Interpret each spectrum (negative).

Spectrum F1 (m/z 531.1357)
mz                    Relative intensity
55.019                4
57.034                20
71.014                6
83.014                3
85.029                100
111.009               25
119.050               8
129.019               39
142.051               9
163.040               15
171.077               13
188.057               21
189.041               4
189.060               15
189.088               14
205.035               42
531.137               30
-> Likely formula C22H28O15 ([M-H]-, ion C22H27O15-). Class: Organooxygen compounds. (p = 0.96). Energy setting: 27.5.
Peak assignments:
- 57.034 C3H5O-
- 71.014 C3H3O2-
- 85.029 C4H5O2-
- 111.009 C5H3O3-
- 119.050 C8H7O-
- 129.019 C5H5O4-
- 163.040 C9H7O3-
- 205.035 C7H9O7-
- 531.137 precursor

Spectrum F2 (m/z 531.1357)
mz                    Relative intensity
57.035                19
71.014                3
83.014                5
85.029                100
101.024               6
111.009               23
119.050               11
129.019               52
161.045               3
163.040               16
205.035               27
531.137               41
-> Likely formula C22H28O15 ([M-H]-, ion C22H27O15-). Class: Organooxygen compounds. (p = 1.00). Energy setting: 27.5.
Peak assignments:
- 57.035 C3H5O-
- 83.014 C4H3O2-
- 85.029 C4H5O2-
- 101.024 C4H5O3-
- 111.009 C5H3O3-
- 119.050 C8H7O-
- 129.019 C5H5O4-
- 163.040 C9H7O3-
- 205.035 C7H9O7-
- 531.137 precursor

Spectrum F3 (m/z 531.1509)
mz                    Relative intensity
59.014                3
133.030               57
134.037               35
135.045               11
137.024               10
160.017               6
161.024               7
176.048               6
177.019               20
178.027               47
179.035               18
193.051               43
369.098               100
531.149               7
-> Likely formula C26H28O12 ([M-H]-, ion C26H27O12-). (p = 0.99). Energy setting: 27.5.
Peak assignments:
- 133.030 C8H5O2-
- 134.037 C8H6O2-•
- 135.045 C8H7O2-
- 137.024 C7H5O3-
- 161.024 C9H5O3-
- 177.019 C9H5O4-
- 178.027 C9H6O4-•
- 179.035 C9H7O4-
- 193.051 C10H9O4-
- 369.098 C20H17O7-
- 531.149 precursor

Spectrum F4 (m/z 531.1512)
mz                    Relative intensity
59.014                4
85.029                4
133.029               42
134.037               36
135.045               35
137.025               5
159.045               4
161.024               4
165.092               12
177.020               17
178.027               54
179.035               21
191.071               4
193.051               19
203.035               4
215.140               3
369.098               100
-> Likely formula C26H28O12 ([M-H]-, ion C26H27O12-). (p = 0.99). Energy setting: 27.5.
Peak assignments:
- 133.029 C8H5O2-
- 134.037 C8H6O2-•
- 135.045 C8H7O2-
- 137.025 C7H5O3-
- 161.024 C9H5O3-
- 165.092 C10H13O2-
- 177.020 C9H5O4-
- 178.027 C9H6O4-•
- 179.035 C9H7O4-
- 193.051 C10H9O4-
- 203.035 C11H7O4-
- 369.098 C20H17O7-

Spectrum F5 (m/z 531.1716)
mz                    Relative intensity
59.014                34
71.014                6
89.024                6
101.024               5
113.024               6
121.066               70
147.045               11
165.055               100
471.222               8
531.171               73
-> Composition C23H31O14-; not identified further. (p = 1.00). Energy setting: 27.5.
Peak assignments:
- 59.014 C2H3O2-
- 71.014 C3H3O2-
- 89.024 C3H5O3-
- 101.024 C4H5O3-
- 113.024 C5H5O3-
- 121.066 C8H9O-
- 147.045 C9H7O2-
- 165.055 C9H9O3-
- 531.171 precursor

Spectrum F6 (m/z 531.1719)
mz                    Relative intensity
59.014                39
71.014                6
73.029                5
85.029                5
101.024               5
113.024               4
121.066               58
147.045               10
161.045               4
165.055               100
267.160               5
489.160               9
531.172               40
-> Likely formula C23H32O14 ([M-H]-, ion C23H31O14-). (p = 0.99). Energy setting: 27.5.
Peak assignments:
- 59.014 C2H3O2-
- 71.014 C3H3O2-
- 73.029 C3H5O2-
- 85.029 C4H5O2-
- 101.024 C4H5O3-
- 121.066 C8H9O-
- 147.045 C9H7O2-
- 161.045 C6H9O5-
- 165.055 C9H9O3-
- 531.172 precursor

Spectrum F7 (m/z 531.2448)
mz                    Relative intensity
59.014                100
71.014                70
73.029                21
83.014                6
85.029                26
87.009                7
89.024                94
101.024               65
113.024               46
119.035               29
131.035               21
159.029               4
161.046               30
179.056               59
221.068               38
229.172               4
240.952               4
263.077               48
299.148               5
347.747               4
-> Composition C25H39O12-; not identified further. (p = 0.99). Energy setting: 27.5.
Peak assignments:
- 59.014 C2H3O2-
- 71.014 C3H3O2-
- 73.029 C3H5O2-
- 83.014 C4H3O2-
- 85.029 C4H5O2-
- 87.009 C3H3O3-
- 89.024 C3H5O3-
- 101.024 C4H5O3-
- 113.024 C5H5O3-
- 119.035 C4H7O4-
- 131.035 C5H7O4-
- 159.029 C6H7O5-
- 161.046 C6H9O5-
- 179.056 C6H11O6-
- 221.068 C8H13O7-
- 263.077 C10H15O8-

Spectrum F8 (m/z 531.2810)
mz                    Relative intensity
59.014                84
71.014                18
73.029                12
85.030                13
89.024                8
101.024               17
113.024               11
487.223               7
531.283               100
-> Composition C26H43O11-; not identified further. (p = 0.98). Energy setting: 27.5.
Peak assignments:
- 59.014 C2H3O2-
- 71.014 C3H3O2-
- 73.029 C3H5O2-
- 85.030 C4H5O2-
- 89.024 C3H5O3-
- 101.024 C4H5O3-
- 113.024 C5H5O3-
- 531.283 precursor

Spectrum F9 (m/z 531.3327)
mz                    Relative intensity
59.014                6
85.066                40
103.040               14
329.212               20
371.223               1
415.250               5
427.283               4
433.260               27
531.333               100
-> Likely formula C31H48O7 ([M-H]-, ion C31H47O7-). (p = 0.97). Energy setting: 27.5.
Peak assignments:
- 59.014 C2H3O2-
- 85.066 C5H9O-
- 103.040 C4H7O3-
- 329.212 C21H29O3-
- 415.250 C25H35O5-
- 433.260 C25H37O6- (loss of C6H10O)
- 531.333 precursor

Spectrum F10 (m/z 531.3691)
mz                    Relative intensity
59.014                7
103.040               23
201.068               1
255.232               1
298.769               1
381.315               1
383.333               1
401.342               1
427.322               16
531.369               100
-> Composition C32H51O6-; not identified further. (p = 0.99). Energy setting: 27.5.
Peak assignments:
- 59.014 C2H3O2-
- 103.040 C4H7O3-
- 383.333 C27H43O-
- 401.342 C27H45O2-
- 427.322 C28H43O3-
- 531.369 precursor

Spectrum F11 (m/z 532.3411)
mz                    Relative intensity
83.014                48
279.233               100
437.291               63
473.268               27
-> Formula C27H52NO7P ([M-H]-), rings plus double bonds: 3. No structure assigned. Energy setting: 27.5.
Peak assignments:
- 83.014 C4H3O2-
- 279.233 C18H31O2-
- 473.268 C24H42O7P- (loss of C3H9N)

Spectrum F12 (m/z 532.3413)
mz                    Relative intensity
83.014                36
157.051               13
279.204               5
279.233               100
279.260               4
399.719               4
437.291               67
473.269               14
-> Level 4: C27H52NO7P | [M-H]-. Energy setting: 27.5.
Peak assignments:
- 83.014 C4H3O2-
- 157.051 C7H9O4-
- 279.233 C18H31O2-
- 473.269 C24H42O7P- (loss of C3H9N)

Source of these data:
Source given for the study: Selaginella moellendorffii
Instrument: Q Exactive
Project: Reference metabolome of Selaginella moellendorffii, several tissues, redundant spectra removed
